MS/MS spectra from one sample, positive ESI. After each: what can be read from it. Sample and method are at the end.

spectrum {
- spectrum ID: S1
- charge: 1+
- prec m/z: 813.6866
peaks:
813.684/100 [precursor] 184.073/24 [C5H15NO4P+] 665.513/16 641.513/6 660.559/3
341.307/2 [C21H41O3+] 628.539/1 643.531/1
}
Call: Level 3: SM 42:2;O2 | C47H93N2O6P | [M+H]+. Only the total of carbons and double bonds is known. Retention time: 7.8 min.

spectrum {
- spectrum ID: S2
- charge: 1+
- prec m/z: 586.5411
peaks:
313.275/100 [C19H37O3+] 551.505/89 [C35H67O4+ (loss of H2O + NH3)] 586.543/34 [precursor] 569.515/8 [C35H69O5+ (loss of NH3)] 301.142/6
579.530/4
}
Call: DG 16:0_16:0, C35H68O5, [M+NH4]+; diacylglycerol by its class-specific fragments. The spectrum gives chain length, not branching or attachment site. Retention time: 7.8 min.

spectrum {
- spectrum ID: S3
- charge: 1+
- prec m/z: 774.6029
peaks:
633.583/100 [C41H77O4+] 774.602/95 [precursor] 579.535/72 [C37H71O4+] 591.496/61 756.572/37 [C43H81O8P+•]
551.505/15 [C35H67O4+] 694.545/11 365.305/8 [C23H41O3+] 313.274/5 [C19H37O3+] 392.290/5
586.540/4 [C35H72NO5+]
}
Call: Fragments are those of a phosphatidylethanolamine. Mass fits PE 38:1, C43H84NO8P, as [M+H]+. Retention time: 7.8 min.

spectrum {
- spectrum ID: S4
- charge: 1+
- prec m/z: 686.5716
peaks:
341.306/100 [C21H41O3+] 686.574/81 [precursor] 669.548/27 [C43H73O5+ (loss of NH3)] 385.275/22 [C25H37O3+] 651.537/16 [C43H71O4+ (loss of H2O + NH3)]
311.238/15 [C22H31O+] 293.227/8 [C22H29+]
}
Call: DG 18:0_22:6, C43H72O5, [M+NH4]+; diacylglycerol by its class-specific fragments. Chain lengths come from the fragments; sn-positions and double-bond positions are open. Retention time: 7.9 min.

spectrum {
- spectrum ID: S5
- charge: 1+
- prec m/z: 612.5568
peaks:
577.521/100 [C37H69O4+ (loss of H2O + NH3)] 339.291/55 [C21H39O3+] 313.275/52 [C19H37O3+] 612.558/50 [precursor] 576.573/20
595.533/10 [C37H71O5+ (loss of NH3)] 264.269/5 [C18H34N+]
}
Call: Level 3: DG 16:0_18:1 | C37H70O5 | [M+NH4]+. Retention time: 7.9 min.

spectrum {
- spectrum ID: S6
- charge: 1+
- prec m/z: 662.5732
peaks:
341.305/100 [C21H41O3+] 662.572/51 [precursor] 645.545/48 [C41H73O5+ (loss of NH3)] 361.274/45 [C23H37O3+] 627.535/41 [C41H71O4+ (loss of H2O + NH3)]
287.237/38 [C20H31O+] 269.227/26 [C20H29+] 203.179/17 [C15H23+] 189.163/4 [C14H21+] 259.242/4 [C19H31+]
}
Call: [M+NH4]+ of DG 18:0_20:4, C41H72O5 (rule-based lipid annotation). Chain lengths come from the fragments; sn-positions and double-bond positions are open. Retention time: 8.0 min.

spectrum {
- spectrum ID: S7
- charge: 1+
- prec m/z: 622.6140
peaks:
604.604/100 [C40H78NO2+ (loss of H2O)] 264.269/47 [C18H34N+] 622.614/21 [precursor] 586.593/10 [C40H76NO+ (loss of 2 H2O)] 282.280/7 [C18H36NO+]
}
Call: Level 3: Cer 18:1;O2/22:0 | C40H79NO3 | [M+H]+. Double-bond positions are not determined. Retention time: 8.4 min.

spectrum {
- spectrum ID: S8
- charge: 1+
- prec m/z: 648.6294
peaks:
630.620/100 [C42H80NO2+ (loss of H2O)] 264.269/36 [C18H34N+] 646.557/33 648.631/31 [precursor] 645.570/26
612.610/10 [C42H78NO+ (loss of 2 H2O)] 282.279/6 [C18H36NO+] 361.275/5
}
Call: Head-group and chain ions give ceramide: Cer 18:1;O2/24:1, C42H81NO3, [M+H]+. Retention time: 8.4 min.

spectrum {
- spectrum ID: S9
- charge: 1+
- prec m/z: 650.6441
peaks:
632.636/100 [C42H82NO2+ (loss of H2O)] 647.561/42 264.269/39 [C18H34N+] 650.646/27 [precursor] 607.565/16
614.625/10 [C42H80NO+ (loss of 2 H2O)] 647.460/7 282.280/6 [C18H36NO+]
}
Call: Cer 18:1;O2/24:0, C42H83NO3, [M+H]+; ceramide by its class-specific fragments. Double-bond positions are not determined. Retention time: 8.9 min.

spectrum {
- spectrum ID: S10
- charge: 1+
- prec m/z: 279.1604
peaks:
149.023/100 [C8H5O3+] 205.086/17 [C12H13O3+ (loss of C4H10O)] 279.160/14 [precursor] 121.029/12 [C7H5O2+] 149.823/5
}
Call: Likely formula C16H22O4 ([M+H]+, ion C16H23O4+). Class: Benzene and substituted derivatives. Retention time: 9.0 min.
Possible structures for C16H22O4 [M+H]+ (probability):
  30% Octyl hydrogen phthalate, CCCCCCCCOC(=O)c1ccccc1C(=O)O
  19% Dibutyl phthalate, CCCCOC(=O)c1ccccc1C(=O)OCCCC
  5% Diisobutyl phthalate, CC(C)COC(=O)c1ccccc1C(=O)OCC(C)C
  46% something else

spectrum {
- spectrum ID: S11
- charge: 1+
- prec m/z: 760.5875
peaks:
760.588/100 [precursor] 184.073/29 [C9H12O4+•] 626.612/16 [C39H80NO4+] 666.608/14 661.617/1
626.535/1
}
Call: Lipid: PC 34:1 (C42H82NO8P, [M+H]+). Retention time: 9.1 min.

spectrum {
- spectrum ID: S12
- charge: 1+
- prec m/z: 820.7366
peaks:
820.743/100 [precursor] 549.490/27 [C35H65O4+] 547.474/25 [C35H63O4+] 575.506/18 [C37H67O4+] 523.473/15 [C33H63O4+]
521.457/10 [C33H61O4+] 577.521/3 [C37H69O4+] 603.538/2 [C39H71O4+] 803.709/2 762.605/1
551.508/1 [C35H67O4+]
}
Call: triacylglycerol; TG 48:2; C51H94O6; [M+NH4]+. Retention time: 10.1 min.

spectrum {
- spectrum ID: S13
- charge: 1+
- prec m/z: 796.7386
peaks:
796.737/100 [precursor] 523.476/64 551.502/34 [C35H67O4+]
}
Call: Lipid: TG 46:0 (C49H94O6, [M+NH4]+). Only the total of carbons and double bonds is known. Retention time: 10.3 min.

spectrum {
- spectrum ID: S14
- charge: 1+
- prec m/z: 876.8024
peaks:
876.803/100 [precursor] 577.519/51 [C37H69O4+] 603.535/36 [C39H71O4+] 575.504/13 [C37H67O4+] 579.535/12 [C37H71O4+]
855.745/7 551.504/3 [C35H67O4+] 859.774/3 [C55H103O6+ (loss of NH3)] 605.551/3 [C39H73O4+]
}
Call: Level 3: TG 52:2 | C55H102O6 | [M+NH4]+. Sum composition; the individual chains are not resolved. Retention time: 10.6 min.

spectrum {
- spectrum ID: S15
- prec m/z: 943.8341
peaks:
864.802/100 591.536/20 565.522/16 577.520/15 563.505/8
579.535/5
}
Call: Unassigned. Retention time: 10.7 min.

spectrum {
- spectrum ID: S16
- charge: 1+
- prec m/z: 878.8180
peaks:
878.818/100 [precursor] 579.535/59 [C37H71O4+] 577.519/52 [C37H69O4+] 605.551/48 [C39H73O4+] 551.505/7 [C35H67O4+]
852.807/4 [C53H106NO6+ (loss of C2H2)]
}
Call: Lipid: TG 52:1 (C55H104O6, [M+NH4]+). Retention time: 10.8 min.

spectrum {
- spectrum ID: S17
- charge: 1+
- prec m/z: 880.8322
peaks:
880.834/100 [precursor] 579.535/70 [C37H71O4+] 607.567/27 [C39H75O4+] 593.552/14 [C38H73O4+]
}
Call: triacylglycerol; TG 52:0; C55H106O6; [M+NH4]+. Retention time: 10.9 min.

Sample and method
Organism or sample type: Mus musculus
Time: 1 year old
Genotype: Abca1/Abcg1 double knockout, rod specific
Material: retinal tissue
Data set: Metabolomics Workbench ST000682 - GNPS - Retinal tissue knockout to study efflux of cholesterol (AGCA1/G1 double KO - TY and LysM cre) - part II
